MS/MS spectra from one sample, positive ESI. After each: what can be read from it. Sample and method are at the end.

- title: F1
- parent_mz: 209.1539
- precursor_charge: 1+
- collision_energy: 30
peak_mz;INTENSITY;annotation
83.049;183;C5H7O+ (loss of C8H14O)
83.086;139;C6H11+ (loss of C7H10O2)
85.028;999;C4H5O2+ (loss of C9H16)
95.049;212;C6H7O+ (loss of C7H14O)
97.029;158;C5H5O2+ (loss of C8H16)
107.086;134;C8H11+ (loss of C5H10O2)
109.065;170;C7H9O+ (loss of C6H12O)
121.065;148;C8H9O+ (loss of C5H12O)
127.039;214;
133.101;142;C10H13+ (loss of C3H8O2)
145.050;275;
149.060;188;
149.096;137;C10H13O+ (loss of C3H8O)
151.112;239;C10H15O+ (loss of C3H6O)
153.091;296;C9H13O2+ (loss of C4H8)
167.143;345;C11H19O+ (loss of C2H2O)
191.143;298;C13H19O+ (loss of H2O)
209.154;478;C13H21O2+ precursor
Call: Formula only (level 4): ion C13H21O2+; adduct uncertain. Elutes at 3.9 min.

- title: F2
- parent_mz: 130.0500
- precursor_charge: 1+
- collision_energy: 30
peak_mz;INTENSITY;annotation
84.045;999;C4H6NO+ (loss of CH2O2)
130.050;192;C5H8NO3+ precursor
Call: The ion is C5H8NO3+. May be an in-source fragment. Elutes at 3.9 min.

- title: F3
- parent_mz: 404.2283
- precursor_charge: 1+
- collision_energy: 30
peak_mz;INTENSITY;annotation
81.070;57;C6H9+
85.029;628;C4H5O2+
109.101;101;C8H13+
112.076;55;
121.101;61;C9H13+
123.117;999;C9H15+
145.101;77;C11H13+
147.117;156;C11H15+
149.096;104;C10H13O+
151.076;158;C9H11O2+
161.096;85;C11H13O+
163.112;54;C11H15O+
179.107;50;C11H15O2+
189.128;388;C13H17O+
207.065;55;C11H11O4+ (loss of C8H23NO4)
207.138;666;C13H19O2+ (loss of C6H15NO6)
225.113;58;C12H17O4+ (loss of C7H17NO4)
225.149;122;C13H21O3+ (loss of C6H13NO5)
Call: The ion is C19H34NO8+. Elutes at 3.9 min.

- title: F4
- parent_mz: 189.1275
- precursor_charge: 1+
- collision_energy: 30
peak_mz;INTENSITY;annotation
69.034;83;C4H5O+ (loss of C9H12)
105.070;50;C8H9+ (loss of C5H8O)
119.050;48;C8H7O+ (loss of C5H10)
119.086;102;C9H11+ (loss of C4H6O)
131.086;54;C10H11+ (loss of C3H6O)
133.101;45;C10H13+ (loss of C3H4O)
143.086;49;C11H11+ (loss of C2H6O)
145.101;143;C11H13+ (loss of C2H4O)
147.081;79;C10H11O+ (loss of C3H6)
147.117;323;C11H15+ (loss of C2H2O)
156.093;106;C12H12+•
159.117;42;C12H15+ (loss of CH2O)
161.096;55;C11H13O+ (loss of C2H4)
161.132;53;C12H17+ (loss of CO)
165.021;143;
171.117;334;C13H15+ (loss of H2O)
174.104;61;C12H14O+•
189.128;999;C13H17O+ precursor
Call: The ion is C13H17O+. Co-elutes with F3, which gives this ion as a fragment: possibly formed in the source. Elutes at 3.9 min.

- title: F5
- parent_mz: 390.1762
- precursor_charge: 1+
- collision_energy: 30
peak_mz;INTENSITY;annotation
85.028;60;C4H5O2+
105.070;62;C8H9+
133.065;165;C9H9O+
161.060;999;C10H9O2+
180.087;37;
193.086;879;C11H13O3+ (loss of C6H15NO6)
211.097;167;C11H15O4+ (loss of C6H13NO5)
Call: Syringin, C17H24O9, [M+NH4]+, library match (level 2). SMILES COc1cc(C=CCO)cc(OC)c1OC1OC(CO)C(O)C(O)C1O Isomers are not excluded. Elutes at 3.9 min.

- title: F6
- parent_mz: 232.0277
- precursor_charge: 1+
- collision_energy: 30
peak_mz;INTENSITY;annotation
112.022;87;C5H6NS+ (loss of C3H4O5)
140.017;149;C6H6NOS+ (loss of C2H4O4)
158.027;173;C6H8NO2S+ (loss of C2H2O3)
186.022;999;C7H8NO3S+ (loss of CH2O2)
232.028;85;C8H10NO5S+ precursor
Call: Ion C8H10NO5S+, likely [M+H]+ of C8H9NO5S; structure open. Elutes at 3.9 min.
Chance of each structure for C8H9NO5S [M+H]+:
- O=C(O)C1CSC2(C(=O)O)CCC(=O)N12 38%
- something else 62%

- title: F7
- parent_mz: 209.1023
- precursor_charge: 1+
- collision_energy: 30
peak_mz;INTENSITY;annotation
69.034;121;C4H5O+ (loss of C4H12O5)
83.049;145;C5H7O+ (loss of C3H10O5)
83.086;116;C6H11+ (loss of C2H6O6)
85.028;999;C4H5O2+ (loss of C4H12O4)
95.049;229;C6H7O+ (loss of C2H10O5)
97.029;150;C5H5O2+ (loss of C3H12O4)
99.044;121;C5H7O2+ (loss of C3H10O4)
107.086;118;
109.065;153;C7H9O+ (loss of CH8O5)
121.065;115;
127.039;248;C6H7O3+ (loss of C2H10O3)
145.050;267;C6H9O4+ (loss of C2H8O2)
149.060;175;
149.096;123;
151.112;162;
153.091;211;
167.143;236;
191.143;212;
Call: Ion C8H17O6+, likely [M+H]+ of C8H16O6; structure open. Likely class: Organooxygen compounds. Elutes at 3.9 min.
Chance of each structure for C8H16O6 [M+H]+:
- Eleutheroside C, CCOC1OC(CO)C(O)C(O)C1O 43%
- something else 57%

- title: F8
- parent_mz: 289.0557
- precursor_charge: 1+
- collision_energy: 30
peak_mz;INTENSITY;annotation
85.029;44;C4H5O2+
95.013;255;C5H3O2+ (loss of C6H10O7)
113.023;271;C5H5O3+ (loss of C6H8O6)
115.039;33;C5H7O3+ (loss of C6H6O6)
141.018;366;C6H5O4+ (loss of C5H8O5)
143.034;31;C6H7O4+ (loss of C5H6O5)
155.034;34;C7H7O4+ (loss of C4H6O5)
163.039;50;C9H7O3+ (loss of C2H6O6)
167.034;33;C8H7O4+ (loss of C3H6O5)
177.039;165;C6H9O6+ (loss of C5H4O3)
183.029;89;C8H7O5+ (loss of C3H6O4)
197.045;44;C9H9O5+ (loss of C2H4O4)
209.045;71;C10H9O5+ (loss of CH4O4)
225.039;31;C10H9O6+ (loss of CH2O2 + H2O)
243.050;96;C10H11O7+ (loss of CH2O2)
253.035;88;C11H9O7+ (loss of 2 H2O)
271.045;196;C11H11O8+ (loss of H2O)
289.056;999;C11H13O9+ precursor
Call: The ion is C11H13O9+. Elutes at 3.9 min.

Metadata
Organism: Arabidopsis thaliana
MS platform: Thermo Q Exactive HF hybrid Orbitrap
Material: plant tissue
Method: HILIC amide, positive mode
Project: Arabidopsis Nit1 knockout metabolomics
